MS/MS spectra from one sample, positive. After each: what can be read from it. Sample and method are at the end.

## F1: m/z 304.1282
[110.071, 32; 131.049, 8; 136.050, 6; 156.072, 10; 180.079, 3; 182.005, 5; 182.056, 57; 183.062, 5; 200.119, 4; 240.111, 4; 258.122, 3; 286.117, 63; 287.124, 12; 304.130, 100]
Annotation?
Likely formula C15H17N3O4 ([M+H]+, ion C15H18N3O4+). It comes off at 0.8 min.
Possible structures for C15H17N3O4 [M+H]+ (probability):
  O=C(CC(O)c1ccccc1)NC(Cc1cnc[nH]1)C(=O)O (in silico) 0.17
  something else 0.83
Annotated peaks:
  110.071 = C5H8N3+
  131.049 = C9H7O+
  136.050 = C6H6N3O+
  182.056 = C7H8N3O3+
  200.119 = C12H14N3+
  240.111 = C14H14N3O+ loss of CH2O2 + H2O
  258.122 = C14H16N3O2+ loss of CH2O2
  286.117 = C15H16N3O3+ loss of H2O
  304.130 = C15H18N3O4+ (precursor)

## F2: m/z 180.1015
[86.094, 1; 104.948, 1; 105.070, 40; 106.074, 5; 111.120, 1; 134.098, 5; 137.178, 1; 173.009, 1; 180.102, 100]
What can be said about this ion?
Likely formula C10H13NO2 ([M+H]+, ion C10H14NO2+). It comes off at 1.2 min.
Possible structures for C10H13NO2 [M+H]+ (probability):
  2-(2-phenylethylamino)acetic acid, O=C(O)CNCCc1ccccc1 0.46
  something else 0.54
Annotated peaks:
  105.070 = C8H9+ loss of C2H5NO2
  134.098 = C9H12N+ loss of CH2O2
  180.102 = C10H14NO2+ (precursor)

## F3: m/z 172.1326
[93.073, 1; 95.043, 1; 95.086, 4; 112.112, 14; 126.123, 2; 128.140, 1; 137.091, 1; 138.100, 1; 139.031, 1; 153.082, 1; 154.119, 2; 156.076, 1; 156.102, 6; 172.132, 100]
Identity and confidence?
Likely formula C9H17NO2 ([M+H]+, ion C9H18NO2+). It comes off at 2.0 min.
Annotated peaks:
  95.086 = C7H11+ loss of C2H7NO2
  112.112 = C7H14N+ loss of C2H4O2
  156.102 = C8H14NO2+ loss of CH4
  172.132 = C9H18NO2+ (precursor)

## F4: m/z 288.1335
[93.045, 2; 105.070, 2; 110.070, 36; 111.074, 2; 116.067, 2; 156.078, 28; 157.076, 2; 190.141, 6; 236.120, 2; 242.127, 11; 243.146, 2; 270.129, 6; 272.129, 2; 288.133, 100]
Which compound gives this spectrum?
Composition C15H18N3O3+; not identified further. Likely class: Carboxylic acids and derivatives. It comes off at 2.0 min.
Annotated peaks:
  93.045 = C5H5N2+
  105.070 = C8H9+
  110.070 = C5H8N3+
  156.078 = C6H10N3O2+
  157.076 = C10H9N2+
  242.127 = C14H16N3O+ loss of CH2O2
  288.133 = C15H18N3O3+ (precursor)

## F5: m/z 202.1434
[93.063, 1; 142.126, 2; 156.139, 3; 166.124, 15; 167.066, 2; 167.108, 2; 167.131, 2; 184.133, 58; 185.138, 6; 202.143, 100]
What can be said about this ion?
Composition C10H20NO3+; not identified further. It comes off at 2.0 min.
Annotated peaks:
  156.139 = C9H18NO+ loss of CH2O2
  166.124 = C10H16NO+ loss of 2 H2O
  167.108 = C10H15O2+ loss of H2O + NH3
  184.133 = C10H18NO2+ loss of H2O
  202.143 = C10H20NO3+ (precursor)

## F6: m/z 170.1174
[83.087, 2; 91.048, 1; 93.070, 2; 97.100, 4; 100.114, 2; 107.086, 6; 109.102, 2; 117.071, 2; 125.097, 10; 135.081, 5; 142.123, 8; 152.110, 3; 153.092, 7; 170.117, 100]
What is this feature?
Composition C9H16NO2+; not identified further. It comes off at 2.5 min.
Annotated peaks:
  83.087 = C6H11+ loss of C3H5NO2
  93.070 = C7H9+ loss of C2H7NO2
  97.100 = C7H13+ loss of C2H3NO2
  107.086 = C8H11+ loss of CH5NO2
  109.102 = C8H13+ loss of CH3NO2
  117.071 = C9H9+ loss of 2 H2O + NH3
  125.097 = C8H13O+ loss of CH3NO
  135.081 = C9H11O+ loss of H2O + NH3
  142.123 = C8H16NO+ loss of CO
  153.092 = C9H13O2+ loss of NH3
  170.117 = C9H16NO2+ (precursor)

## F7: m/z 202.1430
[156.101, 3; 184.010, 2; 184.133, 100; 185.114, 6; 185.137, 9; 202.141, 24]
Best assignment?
Likely formula C10H19NO3 ([M+H]+, ion C10H20NO3+). It comes off at 2.7 min.
Possible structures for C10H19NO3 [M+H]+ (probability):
  9-(methylamino)-9-oxononanoic acid, CNC(=O)CCCCCCCC(=O)O 0.31
  something else 0.69
Annotated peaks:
  184.133 = C10H18NO2+ loss of H2O

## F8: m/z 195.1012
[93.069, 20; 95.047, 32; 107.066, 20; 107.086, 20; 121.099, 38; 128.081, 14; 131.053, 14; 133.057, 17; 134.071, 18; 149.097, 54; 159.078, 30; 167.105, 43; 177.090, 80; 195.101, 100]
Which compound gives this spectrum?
Composition C11H15O3+; not identified further. It comes off at 2.8 min.
Annotated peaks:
  93.069 = C7H9+
  95.047 = C6H7O+
  107.086 = C8H11+ loss of C3H4O3
  149.097 = C10H13O+ loss of CH2O2
  167.105 = C10H15O2+ loss of CO
  177.090 = C11H13O2+ loss of H2O
  195.101 = C11H15O3+ (precursor)

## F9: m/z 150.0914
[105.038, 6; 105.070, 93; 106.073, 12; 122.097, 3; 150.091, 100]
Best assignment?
Composition C9H12NO+; not identified further. Likely class: Benzene and substituted derivatives. It comes off at 2.8 min.
Annotated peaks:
  105.070 = C8H9+ loss of CH3NO
  150.091 = C9H12NO+ (precursor)

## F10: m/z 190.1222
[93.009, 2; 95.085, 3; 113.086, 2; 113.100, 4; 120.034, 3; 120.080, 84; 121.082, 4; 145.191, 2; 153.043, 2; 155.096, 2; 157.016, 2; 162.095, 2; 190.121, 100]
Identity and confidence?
Composition C12H16NO+; not identified further. Another ion of the same compound would help confirm this. It comes off at 3.0 min.
Annotated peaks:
  120.080 = C8H10N+ loss of C4H6O
  190.121 = C12H16NO+ (precursor)

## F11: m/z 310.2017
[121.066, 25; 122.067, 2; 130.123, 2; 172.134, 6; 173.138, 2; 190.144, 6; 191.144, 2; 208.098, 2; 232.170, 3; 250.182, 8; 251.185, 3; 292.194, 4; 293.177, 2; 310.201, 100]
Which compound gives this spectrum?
Composition C17H28NO4+; not identified further. It comes off at 3.0 min.
Annotated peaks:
  121.066 = C8H9O+
  130.123 = C7H16NO+
  172.134 = C9H18NO2+
  190.144 = C9H20NO3+
  191.144 = C13H19O+
  208.098 = C11H14NO3+
  232.170 = C15H22NO+ loss of C2H6O3
  250.182 = C15H24NO2+ loss of C2H4O2
  292.194 = C17H26NO3+ loss of H2O
  293.177 = C17H25O4+ loss of NH3
  310.201 = C17H28NO4+ (precursor)

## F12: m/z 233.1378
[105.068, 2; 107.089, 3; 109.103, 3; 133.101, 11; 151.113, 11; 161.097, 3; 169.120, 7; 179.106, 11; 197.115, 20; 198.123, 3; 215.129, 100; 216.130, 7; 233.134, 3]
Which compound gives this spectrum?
Likely formula C11H20O5 ([M+H]+, ion C11H21O5+). It comes off at 3.0 min.
Possible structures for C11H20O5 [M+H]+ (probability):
  3-hydroxyundecanedioic acid, O=C(O)CCCCCCCC(O)CC(=O)O 0.19
  something else 0.81
Annotated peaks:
  133.101 = C10H13+
  151.113 = C10H15O+ loss of CH6O4
  179.106 = C11H15O2+ loss of 3 H2O
  215.129 = C11H19O4+ loss of H2O

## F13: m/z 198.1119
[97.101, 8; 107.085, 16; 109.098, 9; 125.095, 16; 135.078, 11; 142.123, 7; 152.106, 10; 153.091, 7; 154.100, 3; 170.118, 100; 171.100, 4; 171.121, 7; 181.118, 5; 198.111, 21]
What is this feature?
Composition C10H16NO3+; not identified further. It comes off at 3.1 min.
Annotated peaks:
  97.101 = C7H13+
  107.085 = C8H11+ loss of C2H5NO3
  125.095 = C8H13O+ loss of C2H3NO2
  142.123 = C8H16NO+ loss of C2O2
  152.106 = C9H14NO+ loss of CH2O2
  153.091 = C9H13O2+ loss of CH3NO
  170.118 = C9H16NO2+ loss of CO
  198.111 = C10H16NO3+ (precursor)

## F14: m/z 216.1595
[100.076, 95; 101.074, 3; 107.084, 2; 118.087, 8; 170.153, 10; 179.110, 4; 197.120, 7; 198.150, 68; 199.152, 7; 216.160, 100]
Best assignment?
Likely formula C11H21NO3 ([M+H]+, ion C11H22NO3+). It comes off at 3.2 min.
Annotated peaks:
  100.076 = C5H10NO+
  118.087 = C5H12NO2+ loss of C6H10O
  170.153 = C10H20NO+ loss of CH2O2
  198.150 = C11H20NO2+ loss of H2O
  216.160 = C11H22NO3+ (precursor)

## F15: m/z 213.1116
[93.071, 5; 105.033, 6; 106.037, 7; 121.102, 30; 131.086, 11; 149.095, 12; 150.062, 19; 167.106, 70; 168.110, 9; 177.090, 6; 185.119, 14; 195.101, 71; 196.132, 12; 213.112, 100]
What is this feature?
Likely formula C11H16O4 ([M+H]+, ion C11H17O4+). It comes off at 3.3 min.
Annotated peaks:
  93.071 = C7H9+
  105.033 = C7H5O+
  121.102 = C9H13+ loss of C2H4O4
  131.086 = C10H11+ loss of CH6O4
  149.095 = C10H13O+ loss of CH2O2 + H2O
  167.106 = C10H15O2+ loss of CH2O2
  177.090 = C11H13O2+ loss of 2 H2O
  185.119 = C10H17O3+ loss of CO
  195.101 = C11H15O3+ loss of H2O
  213.112 = C11H17O4+ (precursor)

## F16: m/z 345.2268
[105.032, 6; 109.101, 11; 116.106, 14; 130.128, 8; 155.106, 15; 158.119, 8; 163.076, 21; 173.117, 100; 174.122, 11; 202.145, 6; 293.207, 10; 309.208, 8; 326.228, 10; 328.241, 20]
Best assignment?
Composition C18H33O6+; not identified further. It comes off at 3.4 min.
Annotated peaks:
  105.032 = C7H5O+
  109.101 = C8H13+
  155.106 = C9H15O2+
  163.076 = C10H11O2+
  173.117 = C9H17O3+
  309.208 = C18H29O4+ loss of 2 H2O

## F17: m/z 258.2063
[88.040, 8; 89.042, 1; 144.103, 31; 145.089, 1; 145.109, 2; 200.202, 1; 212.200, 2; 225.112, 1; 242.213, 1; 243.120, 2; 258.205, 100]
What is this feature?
Likely formula C14H27NO3 ([M+H]+, ion C14H28NO3+). Likely class: Carboxylic acids and derivatives. It comes off at 3.5 min.
Annotated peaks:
  88.040 = C3H6NO2+
  144.103 = C7H14NO2+
  200.202 = C12H26NO+ loss of C2H2O2
  212.200 = C13H26NO+ loss of CH2O2
  258.205 = C14H28NO3+ (precursor)

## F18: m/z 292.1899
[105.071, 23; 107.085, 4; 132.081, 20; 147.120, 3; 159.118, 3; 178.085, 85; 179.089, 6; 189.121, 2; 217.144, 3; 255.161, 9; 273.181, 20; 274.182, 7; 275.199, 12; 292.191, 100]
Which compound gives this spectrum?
Likely formula C17H25NO3 ([M+H]+, ion C17H26NO3+). It comes off at 3.7 min.
Possible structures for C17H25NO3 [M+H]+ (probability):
  CCCCCC(=O)CC(NCCc1ccccc1)C(=O)O (in silico) 0.18
  something else 0.82
Annotated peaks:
  105.071 = C8H9+
  107.085 = C8H11+
  132.081 = C9H10N+
  178.085 = C10H12NO2+
  292.191 = C17H26NO3+ (precursor)

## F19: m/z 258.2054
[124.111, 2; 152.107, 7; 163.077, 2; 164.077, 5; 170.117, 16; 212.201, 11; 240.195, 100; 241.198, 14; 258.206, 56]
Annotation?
Likely formula C14H27NO3 ([M+H]+, ion C14H28NO3+). It comes off at 4.1 min.
Possible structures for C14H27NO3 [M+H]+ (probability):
  9-oxo-9-(pentylamino)nonanoic acid, CCCCCNC(=O)CCCCCCCC(=O)O 0.26
  CCC(C)CNC(=O)CCCCCCCC(=O)O (in silico) 0.07
  something else 0.67
Annotated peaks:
  170.117 = C9H16NO2+ loss of C5H12O
  212.201 = C13H26NO+ loss of CH2O2
  240.195 = C14H26NO2+ loss of H2O
  258.206 = C14H28NO3+ (precursor)

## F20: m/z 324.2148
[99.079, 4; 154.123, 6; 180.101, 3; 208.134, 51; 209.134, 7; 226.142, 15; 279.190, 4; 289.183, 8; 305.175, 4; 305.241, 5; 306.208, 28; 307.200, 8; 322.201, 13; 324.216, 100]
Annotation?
Best ion formula, uncertain: C18H30NO4+. It comes off at 4.6 min.
Annotated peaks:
  99.079 = C6H11O+
  154.123 = C9H16NO+
  180.101 = C10H14NO2+
  208.134 = C12H18NO2+
  209.134 = C16H17+
  226.142 = C12H20NO3+ loss of C6H10O
  306.208 = C18H28NO3+ loss of H2O
  324.216 = C18H30NO4+ (precursor)

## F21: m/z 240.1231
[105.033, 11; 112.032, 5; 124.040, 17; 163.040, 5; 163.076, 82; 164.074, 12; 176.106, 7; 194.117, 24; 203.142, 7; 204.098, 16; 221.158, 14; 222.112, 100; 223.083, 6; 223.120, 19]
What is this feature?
Likely formula C12H17NO4 ([M+H]+, ion C12H18NO4+). It comes off at 4.7 min.
Annotated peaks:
  105.033 = C7H5O+
  124.040 = C6H6NO2+
  163.040 = C9H7O3+ loss of C3H11NO
  163.076 = C10H11O2+ loss of C2H7NO2
  176.106 = C11H14NO+ loss of CH2O2 + H2O
  194.117 = C11H16NO2+ loss of CH2O2
  222.112 = C12H16NO3+ loss of H2O

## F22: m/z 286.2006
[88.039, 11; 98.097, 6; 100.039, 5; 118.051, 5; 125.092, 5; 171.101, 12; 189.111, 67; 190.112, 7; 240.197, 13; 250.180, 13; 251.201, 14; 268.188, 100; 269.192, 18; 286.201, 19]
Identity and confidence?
Composition C15H28NO4+; not identified further. It comes off at 4.8 min.
Annotated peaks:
  88.039 = C3H6NO2+
  98.097 = C6H12N+
  100.039 = C4H6NO2+
  118.051 = C4H8NO3+
  171.101 = C9H15O3+
  189.111 = C9H17O4+ loss of C6H11N
  240.197 = C14H26NO2+ loss of CH2O2
  250.180 = C15H24NO2+ loss of 2 H2O
  268.188 = C15H26NO3+ loss of H2O

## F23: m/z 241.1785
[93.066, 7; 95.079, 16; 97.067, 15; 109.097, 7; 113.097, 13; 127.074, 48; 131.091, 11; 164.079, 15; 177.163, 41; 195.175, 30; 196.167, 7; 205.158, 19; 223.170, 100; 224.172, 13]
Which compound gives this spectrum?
Composition C14H25O3+; not identified further. It comes off at 5.0 min.
Annotated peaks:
  113.097 = C7H13O+
  127.074 = C7H11O2+
  177.163 = C13H21+ loss of CH2O2 + H2O
  195.175 = C13H23O+ loss of CH2O2
  205.158 = C14H21O+ loss of 2 H2O
  223.170 = C14H23O2+ loss of H2O

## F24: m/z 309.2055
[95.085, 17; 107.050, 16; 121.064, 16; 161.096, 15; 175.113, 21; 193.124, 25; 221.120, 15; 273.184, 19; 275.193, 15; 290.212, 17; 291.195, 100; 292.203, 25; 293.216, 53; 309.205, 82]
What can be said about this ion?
Composition C18H29O4+; not identified further. It comes off at 5.2 min.
Annotated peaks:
  95.085 = C7H11+
  107.050 = C7H7O+
  121.064 = C8H9O+
  161.096 = C11H13O+
  175.113 = C12H15O+
  193.124 = C12H17O2+
  273.184 = C18H25O2+ loss of 2 H2O
  291.195 = C18H27O3+ loss of H2O
  309.205 = C18H29O4+ (precursor)

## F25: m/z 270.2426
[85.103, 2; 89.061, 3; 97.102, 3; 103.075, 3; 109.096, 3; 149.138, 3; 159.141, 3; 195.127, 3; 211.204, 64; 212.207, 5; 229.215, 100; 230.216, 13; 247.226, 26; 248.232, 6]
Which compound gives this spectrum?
Composition C16H32NO2+; not identified further. Another ion of the same compound would help confirm this. It comes off at 7.0 min.
Annotated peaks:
  211.204 = C14H27O+ loss of C2H5NO
  229.215 = C14H29O2+ loss of C2H3N

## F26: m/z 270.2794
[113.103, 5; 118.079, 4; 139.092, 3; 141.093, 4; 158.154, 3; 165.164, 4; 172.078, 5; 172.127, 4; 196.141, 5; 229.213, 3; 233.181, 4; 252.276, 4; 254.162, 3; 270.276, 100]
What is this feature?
No annotation. It comes off at 7.4 min.

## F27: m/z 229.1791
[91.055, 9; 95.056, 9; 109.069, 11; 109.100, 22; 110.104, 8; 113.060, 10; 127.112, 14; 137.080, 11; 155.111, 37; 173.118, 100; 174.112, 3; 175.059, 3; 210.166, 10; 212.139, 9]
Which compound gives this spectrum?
Likely formula C13H24O3 ([M+H]+, ion C13H25O3+). It comes off at 7.9 min.
Possible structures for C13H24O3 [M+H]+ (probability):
  butyl 8-oxononanoate, CCCCOC(=O)CCCCCCC(C)=O 0.07
  butyl 3-oxononanoate, CCCCCCC(=O)CC(=O)OCCCC 0.03
  something else 0.90
Annotated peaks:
  91.055 = C7H7+
  109.100 = C8H13+
  113.060 = C6H9O2+
  127.112 = C8H15O+
  173.118 = C9H17O3+ loss of C4H8

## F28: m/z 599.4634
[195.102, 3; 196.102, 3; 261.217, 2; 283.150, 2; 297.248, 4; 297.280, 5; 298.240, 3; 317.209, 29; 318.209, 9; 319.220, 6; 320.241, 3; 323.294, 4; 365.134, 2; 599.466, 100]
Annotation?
Composition C36H64NaO5+; not identified further. Another ion of the same compound would help confirm this. It comes off at 9.4 min.
Annotated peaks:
  195.102 = C11H15O3+
  261.217 = C16H30NaO+
  297.280 = C19H37O2+
  599.466 = C36H64NaO5+ (precursor)

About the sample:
Source: Homo sapiens
Mass spectrometer: maXis
Treatment: decomposition of donor body outdoors
Extract: 80% methanol
Clinical group: deceased
Material: skin swab
Method: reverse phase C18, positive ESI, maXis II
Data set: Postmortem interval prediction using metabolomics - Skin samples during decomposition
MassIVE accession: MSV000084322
